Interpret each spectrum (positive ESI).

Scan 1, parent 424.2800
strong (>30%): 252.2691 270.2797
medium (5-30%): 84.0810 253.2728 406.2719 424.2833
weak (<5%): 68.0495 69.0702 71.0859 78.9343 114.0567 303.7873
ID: Formula C22H37N3O5 ([M+H]+), rings plus double bonds: 6. No structure assigned. Retention time: 360 s.
Peak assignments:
- 84.0810: C5H10N+
- 252.2691: C17H34N+
- 406.2719: C22H36N3O4+ (H2O lost)
- 424.2833: C22H38N3O5+ precursor

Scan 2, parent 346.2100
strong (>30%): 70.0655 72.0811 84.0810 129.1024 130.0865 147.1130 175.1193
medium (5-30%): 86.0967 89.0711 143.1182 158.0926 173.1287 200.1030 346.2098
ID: Tentative composition C14H28N5O5+. Estimated probability 0.70. Retention time: 14 s.
Peak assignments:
- 70.0655: C4H8N+
- 72.0811: C4H10N+
- 84.0810: C5H10N+
- 86.0967: C5H12N+
- 89.0711: C3H9N2O+
- 129.1024: C6H13N2O+
- 130.0865: C6H12NO2+
- 143.1182: C7H15N2O+
- 147.1130: C6H15N2O2+
- 158.0926: C6H12N3O2+
- 173.1287: C8H17N2O2+
- 175.1193: C6H15N4O2+
- 200.1030: C8H14N3O3+
- 346.2098: C14H28N5O5+ precursor

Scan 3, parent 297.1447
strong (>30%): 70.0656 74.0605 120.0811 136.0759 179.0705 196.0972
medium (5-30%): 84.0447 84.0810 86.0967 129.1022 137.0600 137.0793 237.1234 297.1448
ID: Level 3: related to the [M+H]+ ion of H-Thr-Phe-OH, CC(O)C(N)C(=O)NC(Cc1ccccc1)C(=O)O, with +CH2O (+30.0106 Da). That gives C14H20N2O5 ([M+H]+). Treat the relationship as a lead only. Retention time: 68 s.
Peak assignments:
- 70.0656: C4H8N+
- 74.0605: C3H8NO+
- 84.0447: C4H6NO+
- 84.0810: C5H10N+
- 86.0967: C5H12N+
- 120.0811: C8H10N+
- 129.1022: C6H13N2O+
- 136.0759: C8H10NO+
- 137.0600: C8H9O2+
- 179.0705: C10H11O3+
- 196.0972: C10H14NO3+
- 297.1448: C14H21N2O5+ precursor

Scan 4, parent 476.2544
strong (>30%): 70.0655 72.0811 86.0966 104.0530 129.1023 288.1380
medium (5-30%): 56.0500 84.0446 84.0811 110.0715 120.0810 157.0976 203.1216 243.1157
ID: Ion C20H38N5O6S+, likely [M+H]+ of C20H37N5O6S; structure open. Estimated probability 0.96. Retention time: 154 s.
Peak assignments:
- 56.0500: C3H6N+
- 70.0655: C4H8N+
- 72.0811: C4H10N+
- 84.0446: C4H6NO+
- 84.0811: C5H10N+
- 86.0966: C5H12N+
- 104.0530: C4H10NS+
- 110.0715: C5H8N3+
- 120.0810: C8H10N+
- 129.1023: C6H13N2O+
- 157.0976: C7H13N2O2+
- 203.1216: C9H19N2OS+
- 288.1380: C12H22N3O3S+

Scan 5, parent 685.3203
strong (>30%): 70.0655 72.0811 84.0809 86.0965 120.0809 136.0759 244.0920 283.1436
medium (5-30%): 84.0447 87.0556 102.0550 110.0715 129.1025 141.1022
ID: Ion C33H45N6O10+, likely [M+H]+ of C33H44N6O10; structure open. Likely class: Carboxylic acids and derivatives. Estimated probability 0.93. Retention time: 175 s.
Peak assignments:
- 70.0655: C4H8N+
- 72.0811: C4H10N+
- 84.0447: C4H6NO+
- 84.0809: C5H10N+
- 86.0965: C5H12N+
- 87.0556: C3H7N2O+
- 102.0550: C4H8NO2+
- 110.0715: C5H8N3+
- 120.0809: C8H10N+
- 129.1025: C6H13N2O+
- 136.0759: C8H10NO+
- 141.1022: C7H13N2O+
- 244.0920: C7H12N6O4+•

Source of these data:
Sample origin: Mus musculus
Mass spectrometer: Q Exactive
Material: colon
Method: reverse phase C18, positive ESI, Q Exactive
Extract: methanol-water (1:1)
Title: ABX 3D Mouse Plates 1-16
MassIVE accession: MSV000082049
